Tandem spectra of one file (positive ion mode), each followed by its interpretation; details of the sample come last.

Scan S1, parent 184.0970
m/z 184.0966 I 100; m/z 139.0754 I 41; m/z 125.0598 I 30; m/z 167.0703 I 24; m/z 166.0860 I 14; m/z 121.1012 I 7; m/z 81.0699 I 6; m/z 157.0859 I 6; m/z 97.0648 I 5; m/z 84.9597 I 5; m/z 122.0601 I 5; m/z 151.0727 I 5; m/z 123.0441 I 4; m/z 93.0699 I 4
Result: Ion C9H14NO3+, likely [M+H]+ of C9H13NO3; structure open. Estimated probability 0.93. Eluted at 74 s.
Fragment ions: 81.0699 = C6H9+ | 93.0699 = C7H9+ (C2H5NO3 lost) | 97.0648 = C6H9O+ (C3H5NO2 lost) | 122.0601 = C7H8NO+ (C2H6O2 lost) | 123.0441 = C7H7O2+ (C2H7NO lost) | 125.0598 = C7H9O2+ (C2H5NO lost) | 139.0754 = C8H11O2+ (CH3NO lost) | 157.0859 = C8H13O3+ (HCN lost) | 166.0860 = C9H12NO2+ (H2O lost) | 167.0703 = C9H11O3+ (NH3 lost) | 184.0966 = precursor
Candidates for C9H13NO3 [M+H]+, with the chance of each: 3-Aipta, CC(=O)C1=C(O)C(C(C)C)NC1=O: 20% | something else: 80%

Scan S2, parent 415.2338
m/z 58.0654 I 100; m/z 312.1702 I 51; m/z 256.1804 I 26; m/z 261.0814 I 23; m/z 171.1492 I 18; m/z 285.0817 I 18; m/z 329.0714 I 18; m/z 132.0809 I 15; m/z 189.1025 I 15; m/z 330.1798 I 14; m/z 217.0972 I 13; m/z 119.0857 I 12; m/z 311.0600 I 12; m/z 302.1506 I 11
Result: Level 3: C22H30N4O4 | [M+H]+ | Tentoxin or isomer | CC(C)CC1NC(=O)C(C)N(C)C(=O)CNC(=O)C(=Cc2ccccc2)N(C)C1=O. Class: Carboxylic acids and derivatives. Eluted at 74 s.
Fragment ions: 58.0654 = C3H8N+ | 132.0809 = C9H10N+ | 171.1492 = C9H19N2O+ | 189.1025 = C11H13N2O+ | 217.0972 = C12H13N2O2+ | 256.1804 = C16H22N3+ | 302.1506 = C16H20N3O3+ | 312.1702 = C18H22N3O2+

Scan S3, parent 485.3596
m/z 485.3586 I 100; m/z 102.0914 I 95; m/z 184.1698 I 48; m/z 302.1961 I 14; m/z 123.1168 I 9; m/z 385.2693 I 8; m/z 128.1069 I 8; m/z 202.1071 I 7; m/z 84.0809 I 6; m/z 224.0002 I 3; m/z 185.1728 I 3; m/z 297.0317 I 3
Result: Ion C26H49N2O6+, likely [M+H]+ of C26H48N2O6; structure open. Likely class: Piperidines. Estimated probability 0.98. Eluted at 74 s.
Fragment ions: 84.0809 = C5H10N+ | 102.0914 = C5H12NO+ | 123.1168 = C9H15+ | 128.1069 = C7H14NO+ | 184.1698 = C11H22NO+ | 202.1071 = C9H16NO4+ | 302.1961 = C15H28NO5+ | 385.2693 = C20H37N2O5+ | 485.3586 = precursor
Candidates for C26H48N2O6 [M+H]+, with the chance of each: CC1(C)CC(OC(=O)CCC(=O)OC2CC(C)(C)N(CCO)C(C)(C)C2)CC(C)(C)N1CCO: 49% | CCON1C(C)(C)CC(OC(=O)CCC(=O)OC2CC(C)(C)N(OCC)C(C)(C)C2)CC1(C)C: 5% | something else: 46%

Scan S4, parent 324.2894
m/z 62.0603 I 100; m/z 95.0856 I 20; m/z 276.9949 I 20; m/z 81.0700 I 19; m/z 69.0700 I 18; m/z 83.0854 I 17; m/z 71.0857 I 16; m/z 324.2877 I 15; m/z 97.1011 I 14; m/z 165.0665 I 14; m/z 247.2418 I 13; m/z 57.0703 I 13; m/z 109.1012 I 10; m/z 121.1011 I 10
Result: [M+H]+ of NAE 18:2, C20H37NO2 (rule-based lipid annotation). Eluted at 75 s.
Fragment ions: 57.0703 = C4H9+ | 62.0603 = C2H8NO+ | 69.0700 = C5H9+ | 71.0857 = C5H11+ | 81.0700 = C6H9+ | 83.0854 = C6H11+ | 95.0856 = C7H11+ | 97.1011 = C7H13+ | 109.1012 = C8H13+ | 121.1011 = C9H13+ | 247.2418 = C18H31+ (C2H7NO2 lost) | 324.2877 = precursor

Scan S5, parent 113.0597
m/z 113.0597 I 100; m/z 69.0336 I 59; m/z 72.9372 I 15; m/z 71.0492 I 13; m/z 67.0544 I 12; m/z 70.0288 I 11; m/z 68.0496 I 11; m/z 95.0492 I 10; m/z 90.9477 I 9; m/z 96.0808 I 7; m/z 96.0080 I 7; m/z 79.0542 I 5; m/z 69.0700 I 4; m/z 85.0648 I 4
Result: Ion formula C6H9O2+; adduct and structure open. Possibly formed in the source. Estimated probability 1.00. Eluted at 76 s.
Fragment ions: 67.0544 = C5H7+ (CH2O2 lost) | 69.0336 = C4H5O+ (C2H4O lost) | 69.0700 = C5H9+ (CO2 lost) | 71.0492 = C4H7O+ (C2H2O lost) | 85.0648 = C5H9O+ (CO lost) | 95.0492 = C6H7O+ (H2O lost) | 113.0597 = precursor

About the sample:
Sample origin: Alternaria
Acquired on: Q Exactive
Preparation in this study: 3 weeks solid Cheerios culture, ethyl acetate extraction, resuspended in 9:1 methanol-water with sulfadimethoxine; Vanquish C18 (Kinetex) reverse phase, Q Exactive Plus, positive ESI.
Extract: ethyl acetate
Time: 3 weeks
Material: fungal culture extract
Method: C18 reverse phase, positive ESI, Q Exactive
Data set: Chemical and Genetic Fungal Diversity
Keywords: LCMS, ALTERNARIA
